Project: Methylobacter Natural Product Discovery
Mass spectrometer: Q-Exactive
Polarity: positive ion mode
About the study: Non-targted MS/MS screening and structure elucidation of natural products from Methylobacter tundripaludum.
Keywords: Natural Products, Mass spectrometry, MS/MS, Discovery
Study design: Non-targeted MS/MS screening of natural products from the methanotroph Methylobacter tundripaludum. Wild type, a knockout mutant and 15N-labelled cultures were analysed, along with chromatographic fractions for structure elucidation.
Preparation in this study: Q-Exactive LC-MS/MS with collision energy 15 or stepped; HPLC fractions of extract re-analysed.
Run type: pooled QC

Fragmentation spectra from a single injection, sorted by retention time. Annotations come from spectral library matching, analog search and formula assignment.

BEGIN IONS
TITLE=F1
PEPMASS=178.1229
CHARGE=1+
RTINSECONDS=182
88.0218 8
91.0544 14 C7H7+ (C4H9NO lost)
115.9802 2
119.0494 41 C8H7O+ (C3H9N lost)
120.8770 2
131.9747 2
150.0555 21
178.1229 100 C11H16NO+ precursor
END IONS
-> Composition C11H16NO+; not identified further. (p = 1.00).
Structure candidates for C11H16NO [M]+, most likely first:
- [(E)-2-(4-hydroxyphenyl)ethenyl]-trimethylazanium, C[N+](C)(C)C=Cc1ccc(O)cc1 (0.12)
- trimethyl(phenacyl)azanium, C[N+](C)(C)CC(=O)c1ccccc1 (0.10)
- trimethyl-(4-methylbenzoyl)azanium, Cc1ccc(C(=O)[N+](C)(C)C)cc1 (0.06)
- (2-formylphenyl)methyl-trimethylazanium, C[N+](C)(C)Cc1ccccc1C=O (0.05)
- something else (0.67)

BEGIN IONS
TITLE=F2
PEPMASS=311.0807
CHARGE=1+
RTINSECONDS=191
83.0493 2
92.0497 8 C6H6N+ (*c1ccc(N)cc1)
108.0446 23 C6H6NO+
110.0602 2 C6H8NO+
127.0504 2 C5H7N2O2+
154.0612 2 C6H8N3O2+ (*Nc1cc(OC)nc(OC)n1)
155.0693 2
156.0117 46 C6H6NO2S+ (*S(=O)(=O)c1ccc(N)cc1)
156.0772 59 C6H10N3O2+ (*Nc1cc(OC)nc(OC)n1)
173.0588 2
218.0235 9 C6H8N3O4S+ (*S(=O)(=O)Nc1cc(OC)nc(OC)n1)
230.0807 2
236.0342 3
245.1037 15 C12H13N4O2+ (H2O2S lost)
311.0808 100 C12H15N4O4S+ precursor
END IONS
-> Level 2: Sulfadimethoxine | C12H14N4O4S | [M+H]+ | COc1cc(NS(=O)(=O)c2ccc(N)cc2)nc(OC)n1. (Benzene and substituted derivatives)

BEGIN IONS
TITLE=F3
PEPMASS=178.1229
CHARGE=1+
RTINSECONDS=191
88.0218 4
91.0543 10 C7H7+ (C4H9NO lost)
110.9948 2
119.0495 36 C8H7O+ (C3H9N lost)
131.9742 2
150.0553 25
172.9525 3
178.1229 100 C11H16NO+ precursor
END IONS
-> Composition C11H16NO+; not identified further. (p = 1.00).
Structure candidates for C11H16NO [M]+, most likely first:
- [(E)-2-(4-hydroxyphenyl)ethenyl]-trimethylazanium, C[N+](C)(C)C=Cc1ccc(O)cc1 (0.12)
- trimethyl(phenacyl)azanium, C[N+](C)(C)CC(=O)c1ccccc1 (0.10)
- trimethyl-(4-methylbenzoyl)azanium, Cc1ccc(C(=O)[N+](C)(C)C)cc1 (0.06)
- (2-formylphenyl)methyl-trimethylazanium, C[N+](C)(C)Cc1ccccc1C=O (0.05)
- something else (0.67)

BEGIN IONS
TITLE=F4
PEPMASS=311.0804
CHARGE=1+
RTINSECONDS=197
83.0494 11
92.0497 11 C6H6N+
108.0445 16 C6H6NO+
127.0756 3
155.0693 3
156.0117 45 C6H6NO2S+
156.0772 58 C6H10N3O2+
159.1015 2
218.0224 4 C6H8N3O4S+ (C6H7N lost)
230.0793 3
239.0903 3
245.1034 10 C12H13N4O2+ (H2O2S lost)
281.1197 2
283.0793 2
311.0807 100 C12H15N4O4S+ precursor
END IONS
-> C12H14N4O4S, seen as [M+H]+. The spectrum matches Sulfadimethoxine, c1cc(N)ccc1S(=O)(=O)Nc1cc(OC)nc(OC)n1 (MSI level 2). The isomer Sulfadoxine (COc1ncnc(NS(=O)(=O)c2ccc(N)cc2)c1OC) fits about as well. Compound class: Benzene and substituted derivatives.

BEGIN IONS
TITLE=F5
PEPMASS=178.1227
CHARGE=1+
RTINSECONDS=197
88.0218 9
91.0544 15 C7H7+ (C4H9NO lost)
106.9132 2
110.0959 2 C7H12N+ (C4H4O lost)
119.0495 43 C8H7O+ (C3H9N lost)
131.9744 3
150.0555 18
178.1229 100 C11H16NO+ precursor
END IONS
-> Composition C11H16NO+; not identified further. (p = 1.00).
Structure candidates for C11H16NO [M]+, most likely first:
- [(E)-2-(4-hydroxyphenyl)ethenyl]-trimethylazanium, C[N+](C)(C)C=Cc1ccc(O)cc1 (0.12)
- trimethyl(phenacyl)azanium, C[N+](C)(C)CC(=O)c1ccccc1 (0.10)
- trimethyl-(4-methylbenzoyl)azanium, Cc1ccc(C(=O)[N+](C)(C)C)cc1 (0.06)
- (2-formylphenyl)methyl-trimethylazanium, C[N+](C)(C)Cc1ccccc1C=O (0.05)
- something else (0.67)

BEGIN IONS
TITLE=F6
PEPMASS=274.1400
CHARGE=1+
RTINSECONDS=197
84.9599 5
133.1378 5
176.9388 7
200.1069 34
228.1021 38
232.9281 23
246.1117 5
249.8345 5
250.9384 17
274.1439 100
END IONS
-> No confident match or formula.

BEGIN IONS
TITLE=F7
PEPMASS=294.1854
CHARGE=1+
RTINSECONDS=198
84.0809 21 C5H10N+
88.1093 3
90.9769 3
91.0541 4 C7H7+
107.0497 13 C7H7O+
117.0700 8 C9H9+
121.0648 4 C8H9O+
133.0647 4 C9H9O+
146.8461 3
201.8454 4
207.0810 8 C15H11O+ (C5H13N lost)
234.1032 4 C17H14O+•
240.2693 3
249.1269 36 C18H17O+ (C2H7N lost)
294.1853 100 C20H24NO+ precursor
END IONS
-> C20H24NO+; most likely C20H23NO as [M+H]+. No structure assigned. Likely class: Dibenzocycloheptenes. (p = 0.95)

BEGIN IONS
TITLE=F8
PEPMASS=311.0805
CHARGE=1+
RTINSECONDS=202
83.0494 18
92.0501 3
108.0446 23 C6H6NO+
156.0116 45 C6H6NO2S+ (*S(=O)(=O)c1ccc(N)cc1)
156.0771 51 C6H10N3O2+ (*Nc1cc(OC)nc(OC)n1)
157.8386 3
162.1396 3
218.0237 7 C6H8N3O4S+ (*S(=O)(=O)Nc1cc(OC)nc(OC)n1)
245.1033 15 C12H13N4O2+ (H2O2S lost)
311.0807 100 C12H15N4O4S+ precursor
END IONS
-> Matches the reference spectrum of Sulfadimethoxine. Formula C12H14N4O4S, ion [M+H]+, structure c1(S(=O)(=O)Nc2cc(OC)nc(OC)n2)ccc(N)cc1. Belongs to Benzenoids > Benzene and substituted derivatives.

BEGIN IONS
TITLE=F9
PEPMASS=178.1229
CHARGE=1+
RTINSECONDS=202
88.0216 8
91.0546 14 C7H7+ (C4H9NO lost)
119.0494 48 C8H7O+ (C3H9N lost)
122.8810 2
131.9755 2
150.0551 23
166.8052 3
178.1229 100 C11H16NO+ precursor
END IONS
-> Composition C11H16NO+; not identified further. (p = 1.00).
Structure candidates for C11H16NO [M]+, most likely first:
- [(E)-2-(4-hydroxyphenyl)ethenyl]-trimethylazanium, C[N+](C)(C)C=Cc1ccc(O)cc1 (0.12)
- trimethyl(phenacyl)azanium, C[N+](C)(C)CC(=O)c1ccccc1 (0.10)
- trimethyl-(4-methylbenzoyl)azanium, Cc1ccc(C(=O)[N+](C)(C)C)cc1 (0.06)
- (2-formylphenyl)methyl-trimethylazanium, C[N+](C)(C)Cc1ccccc1C=O (0.05)
- something else (0.67)

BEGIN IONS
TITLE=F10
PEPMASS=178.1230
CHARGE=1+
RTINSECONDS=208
88.0216 3
91.0542 12 C7H7+ (C4H9NO lost)
95.0488 2 C6H7O+ (C5H9N lost)
108.8681 2
119.0493 46 C8H7O+ (C3H9N lost)
135.0319 2
150.0552 21
178.1228 100 C11H16NO+ precursor
END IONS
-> Composition C11H16NO+; not identified further. (p = 1.00).
Structure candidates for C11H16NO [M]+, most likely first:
- [(E)-2-(4-hydroxyphenyl)ethenyl]-trimethylazanium, C[N+](C)(C)C=Cc1ccc(O)cc1 (0.12)
- trimethyl(phenacyl)azanium, C[N+](C)(C)CC(=O)c1ccccc1 (0.10)
- trimethyl-(4-methylbenzoyl)azanium, Cc1ccc(C(=O)[N+](C)(C)C)cc1 (0.06)
- (2-formylphenyl)methyl-trimethylazanium, C[N+](C)(C)Cc1ccccc1C=O (0.05)
- something else (0.67)

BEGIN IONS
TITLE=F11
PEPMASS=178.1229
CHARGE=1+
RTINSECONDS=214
88.0220 3
91.0544 18 C7H7+ (C4H9NO lost)
111.8475 2
119.0495 43 C8H7O+ (C3H9N lost)
129.0486 2
150.0557 21
178.1230 100 C11H16NO+ precursor
END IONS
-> Composition C11H16NO+; not identified further. (p = 1.00).
Structure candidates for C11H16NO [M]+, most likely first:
- [(E)-2-(4-hydroxyphenyl)ethenyl]-trimethylazanium, C[N+](C)(C)C=Cc1ccc(O)cc1 (0.12)
- trimethyl(phenacyl)azanium, C[N+](C)(C)CC(=O)c1ccccc1 (0.10)
- trimethyl-(4-methylbenzoyl)azanium, Cc1ccc(C(=O)[N+](C)(C)C)cc1 (0.06)
- (2-formylphenyl)methyl-trimethylazanium, C[N+](C)(C)Cc1ccccc1C=O (0.05)
- something else (0.67)

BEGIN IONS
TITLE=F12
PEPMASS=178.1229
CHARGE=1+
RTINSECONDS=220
88.0218 8
91.0543 15 C7H7+ (C4H9NO lost)
119.0494 43 C8H7O+ (C3H9N lost)
150.0554 22
178.1227 100 C11H16NO+ precursor
END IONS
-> Composition C11H16NO+; not identified further. (p = 1.00).
Structure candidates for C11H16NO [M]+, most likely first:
- [(E)-2-(4-hydroxyphenyl)ethenyl]-trimethylazanium, C[N+](C)(C)C=Cc1ccc(O)cc1 (0.12)
- trimethyl(phenacyl)azanium, C[N+](C)(C)CC(=O)c1ccccc1 (0.10)
- trimethyl-(4-methylbenzoyl)azanium, Cc1ccc(C(=O)[N+](C)(C)C)cc1 (0.06)
- (2-formylphenyl)methyl-trimethylazanium, C[N+](C)(C)Cc1ccccc1C=O (0.05)
- something else (0.67)

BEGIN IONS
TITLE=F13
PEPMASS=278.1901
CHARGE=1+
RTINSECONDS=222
84.0810 7 C5H10N+
91.0544 28 C7H7+ benzyl/tropylium
105.0701 24 C8H9+
117.0700 22 C9H9+
129.0700 3 C10H9+
141.0700 1 C11H9+
155.0858 7 C12H11+
178.0780 3
179.0858 3 C14H11+ (C6H13N lost)
191.0858 13 C15H11+ (C5H13N lost)
193.1013 1 C15H13+ (C5H11N lost)
203.0852 1
204.0939 2
205.1015 6 C16H13+ (*C=C1c2ccccc2CCc2ccccc21)
207.1172 1 C16H15+ (*C=C1c2ccccc2CCc2ccccc21)
218.1095 6 C17H14+•
233.1329 40 C18H17+ (C2H7N lost)
278.1903 100 C20H24N+ precursor
END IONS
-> Neutral formula C20H23N ([M+H]+); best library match Amitriptyline, SMILES CN(C)CCC=C1c2ccccc2CCc2ccccc21. No standard was run, so an isomer is possible. Class: Benzenoids / Dibenzocycloheptenes.

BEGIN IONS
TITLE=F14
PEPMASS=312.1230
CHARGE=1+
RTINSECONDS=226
83.0495 5 C5H7O+
86.1146 5
89.0594 6
91.9547 5
183.1017 11
240.1017 11 C15H14NO2+ (C3H4O2 lost)
266.0810 91 C16H12NO3+ (C2H6O lost)
284.0912 100 C16H14NO4+ (C2H4 lost)
312.1220 85 C18H18NO4+ precursor
END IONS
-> Composition C18H18NO4+; not identified further. (p = 1.00)

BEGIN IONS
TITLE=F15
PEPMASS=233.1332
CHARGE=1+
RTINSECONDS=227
87.0442 15
88.0476 7
91.0543 40 C7H7+
105.0700 21 C8H9+
117.0701 14 C9H9+
145.0499 3
155.0856 6 C12H11+ (C6H6 lost)
173.1003 7
191.0859 13 C15H11+ (C3H6 lost)
204.0939 7 C16H12+•
205.1019 6 C16H13+ (C2H4 lost)
218.1097 15 C17H14+•
233.1329 100 C18H17+ precursor
END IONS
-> Composition C18H17+; not identified further. May be an in-source fragment. (p = 1.00)

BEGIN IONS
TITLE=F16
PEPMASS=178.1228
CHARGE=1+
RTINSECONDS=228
85.0935 2
87.0420 2
88.0216 3
89.9893 2
91.0544 10 C7H7+ (C4H9NO lost)
102.9757 2
119.0495 41 C8H7O+ (C3H9N lost)
134.0801 2
135.0319 2
150.0549 18
178.1228 100 C11H16NO+ precursor
END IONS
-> Composition C11H16NO+; not identified further. (p = 1.00).
Structure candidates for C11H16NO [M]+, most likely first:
- [(E)-2-(4-hydroxyphenyl)ethenyl]-trimethylazanium, C[N+](C)(C)C=Cc1ccc(O)cc1 (0.12)
- trimethyl(phenacyl)azanium, C[N+](C)(C)CC(=O)c1ccccc1 (0.10)
- trimethyl-(4-methylbenzoyl)azanium, Cc1ccc(C(=O)[N+](C)(C)C)cc1 (0.06)
- (2-formylphenyl)methyl-trimethylazanium, C[N+](C)(C)Cc1ccccc1C=O (0.05)
- something else (0.67)

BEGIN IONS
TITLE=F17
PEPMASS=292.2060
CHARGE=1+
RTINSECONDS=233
91.0542 27 C7H7+
98.0970 3 C6H12N+
105.0702 15 C8H9+
108.1025 3
113.0601 25
117.0702 23 C9H9+
155.0860 4 C12H11+
191.0847 5 C15H11+
233.1326 33 C18H17+ (C3H9N lost)
264.0472 3
292.2060 100 C21H26N+ precursor
END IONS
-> Composition C21H26N+; not identified further. Likely class: Dibenzocycloheptenes. (p = 1.00)

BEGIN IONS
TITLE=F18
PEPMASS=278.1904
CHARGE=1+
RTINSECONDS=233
84.0810 5 C5H10N+
91.0544 25 C7H7+ benzyl/tropylium
105.0701 20 C8H9+
117.0700 19 C9H9+
129.0701 2 C10H9+
141.0696 1 C11H9+
155.0858 6 C12H11+
178.0778 2
179.0857 3 C14H11+ (C6H13N lost)
191.0858 11 C15H11+ (C5H13N lost)
193.1015 1 C15H13+ (C5H11N lost)
203.0860 1
204.0938 2
205.1015 5 C16H13+ (*C=C1c2ccccc2CCc2ccccc21)
207.1166 1 C16H15+ (*C=C1c2ccccc2CCc2ccccc21)
218.1095 6 C17H14+•
233.1329 36 C18H17+ (C2H7N lost)
278.1903 100 C20H24N+ precursor
END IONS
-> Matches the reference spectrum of Amitriptyline. Formula C20H23N, ion [M+H]+, structure CN(C)CCC=C1c2ccccc2CCc2ccccc21. Belongs to Benzenoids > Dibenzocycloheptenes.

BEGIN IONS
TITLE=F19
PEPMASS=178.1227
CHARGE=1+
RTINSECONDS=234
88.0218 4
91.0541 17 C7H7+ (C4H9NO lost)
95.0623 2
119.0494 49 C8H7O+ (C3H9N lost)
150.0553 25
178.1227 100 C11H16NO+ precursor
END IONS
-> Composition C11H16NO+; not identified further. (p = 1.00).
Structure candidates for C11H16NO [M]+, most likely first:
- [(E)-2-(4-hydroxyphenyl)ethenyl]-trimethylazanium, C[N+](C)(C)C=Cc1ccc(O)cc1 (0.12)
- trimethyl(phenacyl)azanium, C[N+](C)(C)CC(=O)c1ccccc1 (0.10)
- trimethyl-(4-methylbenzoyl)azanium, Cc1ccc(C(=O)[N+](C)(C)C)cc1 (0.06)
- (2-formylphenyl)methyl-trimethylazanium, C[N+](C)(C)Cc1ccccc1C=O (0.05)
- something else (0.67)

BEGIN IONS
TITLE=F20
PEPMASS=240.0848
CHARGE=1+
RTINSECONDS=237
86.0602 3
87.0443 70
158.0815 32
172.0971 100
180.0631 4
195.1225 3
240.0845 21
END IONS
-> No confident match or formula.

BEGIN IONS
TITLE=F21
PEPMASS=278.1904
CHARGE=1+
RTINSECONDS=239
80.9480 1
84.0810 6 C5H10N+
91.0544 23 C7H7+ benzyl/tropylium
105.0701 21 C8H9+
117.0701 17 C9H9+
129.0703 2 C10H9+
155.0857 6 C12H11+
178.0774 2
179.0859 3 C14H11+ (C6H13N lost)
191.0858 11 C15H11+ (C5H13N lost)
193.1014 1 C15H13+ (C5H11N lost)
204.0940 2
205.1015 5 C16H13+ (*C=C1c2ccccc2CCc2ccccc21)
207.1174 1 C16H15+ (*C=C1c2ccccc2CCc2ccccc21)
218.1098 6 C17H14+•
233.1329 34 C18H17+ (C2H7N lost)
278.1904 100 C20H24N+ precursor
END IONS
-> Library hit: Amitriptyline; C20H23N; [M+H]+; CN(C)CCC=C1c2ccccc2CCc2ccccc21. Belongs to Benzenoids / Dibenzocycloheptenes.

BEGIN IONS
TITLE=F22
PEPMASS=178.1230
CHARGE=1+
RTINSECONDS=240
81.9318 2
88.0217 4
91.0543 11 C7H7+ (C4H9NO lost)
95.0486 2 C6H7O+ (C5H9N lost)
106.1240 2
119.0495 44 C8H7O+ (C3H9N lost)
136.0396 2
150.0555 14
178.1229 100 C11H16NO+ precursor
END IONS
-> Composition C11H16NO+; not identified further. (p = 1.00).
Structure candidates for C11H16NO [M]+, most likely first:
- [(E)-2-(4-hydroxyphenyl)ethenyl]-trimethylazanium, C[N+](C)(C)C=Cc1ccc(O)cc1 (0.12)
- trimethyl(phenacyl)azanium, C[N+](C)(C)CC(=O)c1ccccc1 (0.10)
- trimethyl-(4-methylbenzoyl)azanium, Cc1ccc(C(=O)[N+](C)(C)C)cc1 (0.06)
- (2-formylphenyl)methyl-trimethylazanium, C[N+](C)(C)Cc1ccccc1C=O (0.05)
- something else (0.67)
